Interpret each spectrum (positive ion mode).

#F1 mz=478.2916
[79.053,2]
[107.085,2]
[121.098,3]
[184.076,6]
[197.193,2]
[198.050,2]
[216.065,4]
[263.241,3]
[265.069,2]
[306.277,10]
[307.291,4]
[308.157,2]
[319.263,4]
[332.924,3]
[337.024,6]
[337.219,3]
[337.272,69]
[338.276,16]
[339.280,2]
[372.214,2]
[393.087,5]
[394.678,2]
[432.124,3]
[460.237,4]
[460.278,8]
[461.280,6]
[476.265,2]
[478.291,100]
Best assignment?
Composition C23H45NO7P+; not identified further. Likely class: Glycerophospholipids. tR 491 s.
Peak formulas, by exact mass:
  216.065 C12H10NO3+
  306.277 C20H36NO+
  319.263 C21H35O2+
  337.272 C21H37O3+
  460.278 C23H43NO6P+ (H2O lost)
  478.291 C23H45NO7P+ (precursor)

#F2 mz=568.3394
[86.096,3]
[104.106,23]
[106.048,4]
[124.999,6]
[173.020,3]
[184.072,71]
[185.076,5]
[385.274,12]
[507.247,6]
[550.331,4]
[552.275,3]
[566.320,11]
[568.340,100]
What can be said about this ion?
LPC 22:6, C30H50NO7P, [M+H]+; lysophosphatidylcholine by its class-specific fragments. The chain is known only by its carbons and double bonds. tR 492 s.
Peak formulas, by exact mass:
  86.096 C5H12N+
  104.106 C5H14NO+
  106.048 C3H8NO3+
  124.999 C2H6O4P+
  184.072 C5H15NO4P+
  568.340 C30H51NO7P+ (precursor)

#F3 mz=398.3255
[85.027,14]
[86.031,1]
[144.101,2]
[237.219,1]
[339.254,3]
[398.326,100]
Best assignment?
Lipid: CAR 16:1 (C23H43NO4, [M+H]+). tR 494 s.
Peak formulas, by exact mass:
  85.027 C4H5O2+
  144.101 C7H14NO2+
  237.219 C16H29O+
  398.326 C23H44NO4+ (precursor)

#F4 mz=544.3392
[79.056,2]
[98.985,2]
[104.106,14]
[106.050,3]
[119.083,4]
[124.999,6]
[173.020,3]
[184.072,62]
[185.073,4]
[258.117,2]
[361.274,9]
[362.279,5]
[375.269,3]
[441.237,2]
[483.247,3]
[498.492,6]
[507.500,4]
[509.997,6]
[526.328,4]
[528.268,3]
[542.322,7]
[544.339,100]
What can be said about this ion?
Level 3: LPC 20:4 | C28H50NO7P | [M+H]+. The chain is known only by its carbons and double bonds. tR 495 s.
Peak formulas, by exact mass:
  104.106 C5H14NO+
  106.050 C3H8NO3+
  124.999 C2H6O4P+
  173.020 C3H10O6P+
  184.072 C5H15NO4P+
  526.328 C28H49NO6P+ (H2O lost)
  544.339 C28H51NO7P+ (precursor)

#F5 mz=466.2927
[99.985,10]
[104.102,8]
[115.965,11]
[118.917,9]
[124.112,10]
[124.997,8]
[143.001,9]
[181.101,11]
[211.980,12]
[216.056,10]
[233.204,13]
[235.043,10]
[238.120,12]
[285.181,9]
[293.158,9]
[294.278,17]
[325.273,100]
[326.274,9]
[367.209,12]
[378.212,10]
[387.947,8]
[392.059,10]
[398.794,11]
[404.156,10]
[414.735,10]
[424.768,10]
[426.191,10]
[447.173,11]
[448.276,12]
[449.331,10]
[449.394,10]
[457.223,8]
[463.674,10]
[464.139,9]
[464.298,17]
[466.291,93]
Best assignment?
lysophosphatidylethanolamine; LPE 17:1; C22H44NO7P; [M+H]+. tR 496 s.
Peak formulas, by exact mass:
  115.965 C3HO3P+•
  124.112 C8H14N+
  181.101 C14H13+
  285.181 C12H30O5P+
  294.278 C19H36NO+
  325.273 C20H37O3+
  466.291 C22H45NO7P+ (precursor)

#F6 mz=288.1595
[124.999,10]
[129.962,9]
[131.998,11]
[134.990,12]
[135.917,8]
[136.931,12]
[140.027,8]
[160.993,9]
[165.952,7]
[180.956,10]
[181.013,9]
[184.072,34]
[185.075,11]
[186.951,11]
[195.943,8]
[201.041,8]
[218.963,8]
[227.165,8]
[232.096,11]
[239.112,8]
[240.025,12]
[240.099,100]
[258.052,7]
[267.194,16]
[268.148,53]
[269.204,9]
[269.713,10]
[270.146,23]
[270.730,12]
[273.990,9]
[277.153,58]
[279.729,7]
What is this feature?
Unknown. tR 499 s.

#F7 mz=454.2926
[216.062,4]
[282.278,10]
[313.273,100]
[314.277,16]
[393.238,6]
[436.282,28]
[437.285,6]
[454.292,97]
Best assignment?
LPE 16:0, C21H44NO7P, [M+H]+; lysophosphatidylethanolamine by its class-specific fragments. Branching and the place of the chain on the backbone are not determined. tR 503 s.
Peak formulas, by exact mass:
  216.062 C5H15NO6P+
  282.278 C18H36NO+
  313.273 C19H37O3+
  393.238 C19H38O6P+ (C2H7NO lost)
  436.282 C21H43NO6P+ (H2O lost)
  454.292 C21H45NO7P+ (precursor)

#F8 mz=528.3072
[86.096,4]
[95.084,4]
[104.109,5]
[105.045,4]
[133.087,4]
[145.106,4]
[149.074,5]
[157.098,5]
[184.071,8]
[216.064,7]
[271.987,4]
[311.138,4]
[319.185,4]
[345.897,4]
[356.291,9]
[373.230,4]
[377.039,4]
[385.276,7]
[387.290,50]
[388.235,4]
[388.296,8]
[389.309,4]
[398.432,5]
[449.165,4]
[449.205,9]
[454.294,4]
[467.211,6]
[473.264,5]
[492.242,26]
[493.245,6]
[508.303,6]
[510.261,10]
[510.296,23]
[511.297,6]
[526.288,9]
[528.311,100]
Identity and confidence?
Formula only (level 4): ion C27H47NO7P+; adduct uncertain. tR 503 s.
Peak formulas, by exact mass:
  86.096 C5H12N+
  95.084 C7H11+
  184.071 C9H12O4+•
  216.064 C12H10NO3+
  311.138 C16H24O4P+
  356.291 C24H38NO+
  373.230 C16H38O7P+
  473.264 C24H42O7P+ (C3H5N lost)
  510.296 C27H45NO6P+ (H2O lost)
  528.311 C27H47NO7P+ (precursor)

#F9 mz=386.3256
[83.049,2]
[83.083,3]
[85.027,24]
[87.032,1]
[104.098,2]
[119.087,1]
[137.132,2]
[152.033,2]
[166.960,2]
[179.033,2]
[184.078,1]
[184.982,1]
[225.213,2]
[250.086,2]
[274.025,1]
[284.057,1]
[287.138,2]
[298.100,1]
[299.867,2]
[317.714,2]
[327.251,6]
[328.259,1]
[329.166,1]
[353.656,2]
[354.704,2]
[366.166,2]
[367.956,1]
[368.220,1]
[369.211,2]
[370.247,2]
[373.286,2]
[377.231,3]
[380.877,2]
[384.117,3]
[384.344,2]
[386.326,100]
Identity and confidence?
Composition C22H44NO4+; not identified further. Likely class: Fatty Acyls. tR 504 s.
Peak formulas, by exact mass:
  83.049 C5H7O+
  85.027 C4H5O2+
  137.132 C10H17+
  327.251 C19H35O4+ (C3H9N lost)
  386.326 C22H44NO4+ (precursor)

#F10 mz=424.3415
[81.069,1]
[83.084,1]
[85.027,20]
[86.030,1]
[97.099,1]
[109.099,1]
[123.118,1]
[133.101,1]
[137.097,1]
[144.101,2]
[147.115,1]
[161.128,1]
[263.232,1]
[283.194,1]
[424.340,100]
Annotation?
Composition C25H46NO4+; not identified further. Likely class: Fatty Acyls. tR 508 s.
Peak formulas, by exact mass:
  81.069 C6H9+
  83.084 C6H11+
  85.027 C4H5O2+
  144.101 C7H14NO2+
  424.340 C25H46NO4+ (precursor)

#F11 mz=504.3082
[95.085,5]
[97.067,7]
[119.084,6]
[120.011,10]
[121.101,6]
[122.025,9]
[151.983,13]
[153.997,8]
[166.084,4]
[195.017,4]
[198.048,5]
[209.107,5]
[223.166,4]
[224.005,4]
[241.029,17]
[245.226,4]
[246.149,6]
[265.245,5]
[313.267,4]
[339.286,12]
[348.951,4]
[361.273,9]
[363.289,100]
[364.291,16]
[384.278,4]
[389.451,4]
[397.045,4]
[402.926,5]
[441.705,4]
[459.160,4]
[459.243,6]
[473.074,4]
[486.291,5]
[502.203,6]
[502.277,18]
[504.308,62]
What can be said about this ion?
Fragments are those of a lysophosphatidylethanolamine. Mass fits LPE 20:3, C25H46NO7P, as [M+H]+. tR 510 s.
Peak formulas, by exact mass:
  95.085 C7H11+
  119.084 C9H11+
  121.101 C9H13+
  246.149 C15H20NO2+
  339.286 C21H39O3+
  361.273 C23H37O3+
  363.289 C23H39O3+
  504.308 C25H47NO7P+ (precursor)

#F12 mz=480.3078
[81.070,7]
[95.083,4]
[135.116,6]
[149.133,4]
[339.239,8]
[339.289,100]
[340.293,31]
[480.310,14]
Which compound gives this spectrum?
Fragments are those of a lysophosphatidylethanolamine. Mass fits LPE 18:1, C23H46NO7P, as [M+H]+. The chain is known only by its carbons and double bonds. tR 511 s.
Peak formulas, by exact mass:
  81.070 C6H9+
  135.116 C10H15+
  339.289 C21H39O3+
  480.310 C23H47NO7P+ (precursor)

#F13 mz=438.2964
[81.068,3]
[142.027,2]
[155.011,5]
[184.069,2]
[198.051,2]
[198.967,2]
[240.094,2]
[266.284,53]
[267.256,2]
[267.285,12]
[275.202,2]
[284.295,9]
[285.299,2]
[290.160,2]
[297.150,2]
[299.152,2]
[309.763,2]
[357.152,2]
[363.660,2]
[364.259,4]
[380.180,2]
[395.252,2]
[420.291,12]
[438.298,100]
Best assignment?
C21H45NO6P+; most likely C21H44NO6P as [M+H]+. No structure assigned. Likely class: Glycerophospholipids. tR 518 s.
Peak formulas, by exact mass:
  266.284 C18H36N+
  284.295 C18H38NO+
  364.259 C18H39NO4P+ (C3H6O2 lost)
  395.252 C19H40O6P+ (C2H5N lost)
  438.298 C21H45NO6P+ (precursor)

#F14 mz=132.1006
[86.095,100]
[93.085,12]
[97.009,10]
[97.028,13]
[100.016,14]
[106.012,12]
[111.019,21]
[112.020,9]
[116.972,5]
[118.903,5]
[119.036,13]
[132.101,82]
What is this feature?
C6H14NO2+; most likely C6H13NO2 as [M+H]+. No structure assigned. Likely class: Carboxylic acids and derivatives. tR 523 s.
Ranked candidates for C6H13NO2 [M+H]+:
  Leucine, CC(C)CC(N)C(=O)O (24%)
  Isoleucine, CCC(C)C(N)C(=O)O (10%)
  not listed (66%)
Peak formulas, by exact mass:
  86.095 C5H12N+ (CH2O2 lost)
  132.101 C6H14NO2+ (precursor)

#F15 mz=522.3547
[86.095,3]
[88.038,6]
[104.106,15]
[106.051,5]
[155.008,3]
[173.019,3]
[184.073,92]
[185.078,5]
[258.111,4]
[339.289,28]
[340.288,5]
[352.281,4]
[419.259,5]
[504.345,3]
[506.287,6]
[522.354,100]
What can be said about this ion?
[M+H]+ of LPC 18:1, C26H52NO7P (rule-based lipid annotation). Double-bond position and branching are not determined. tR 524 s.
Peak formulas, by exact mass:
  88.038 C3H6NO2+
  104.106 C5H14NO+
  184.073 C5H15NO4P+
  352.281 C21H38NO3+
  522.354 C26H53NO7P+ (precursor)

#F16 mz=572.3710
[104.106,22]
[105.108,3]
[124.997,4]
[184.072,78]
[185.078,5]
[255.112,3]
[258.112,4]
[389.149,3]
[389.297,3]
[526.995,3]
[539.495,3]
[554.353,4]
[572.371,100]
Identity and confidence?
[M+H]+ of LPC 22:4, C30H54NO7P (rule-based lipid annotation). tR 527 s.
Peak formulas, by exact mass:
  104.106 C5H14NO+
  184.072 C5H15NO4P+
  258.112 C15H16NO3+

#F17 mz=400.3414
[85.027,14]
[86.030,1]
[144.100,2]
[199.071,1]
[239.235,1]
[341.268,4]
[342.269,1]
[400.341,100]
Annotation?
Level 3: CAR 16:0 | C23H45NO4 | [M+H]+. Branching and the place of the chain on the backbone are not determined. tR 528 s.
Peak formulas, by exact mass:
  85.027 C4H5O2+
  144.100 C7H14NO2+
  239.235 C16H31O+
  341.268 C20H37O4+ (C3H9N lost)
  400.341 C23H46NO4+ (precursor)

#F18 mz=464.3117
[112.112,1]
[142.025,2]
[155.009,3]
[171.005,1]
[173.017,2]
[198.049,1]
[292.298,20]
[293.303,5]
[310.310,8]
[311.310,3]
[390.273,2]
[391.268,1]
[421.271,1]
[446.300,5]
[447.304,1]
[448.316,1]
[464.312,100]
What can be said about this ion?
C23H46NO6P, [M+H]+: LPE O-18:2 or an isomer (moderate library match). Class: ether lysophosphatidylethanolamine. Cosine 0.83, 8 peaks. tR 529 s.
Peak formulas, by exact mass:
  155.009 C3H8O5P+
  292.298 C20H38N+
  310.310 C20H40NO+
  390.273 C20H41NO4P+ (C3H6O2 lost)
  446.300 C23H45NO5P+ (H2O lost)
  464.312 C23H47NO6P+ (precursor)

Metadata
Organism: Mus musculus
MS platform: maXis
Health: autism spectrum disorder model
Project: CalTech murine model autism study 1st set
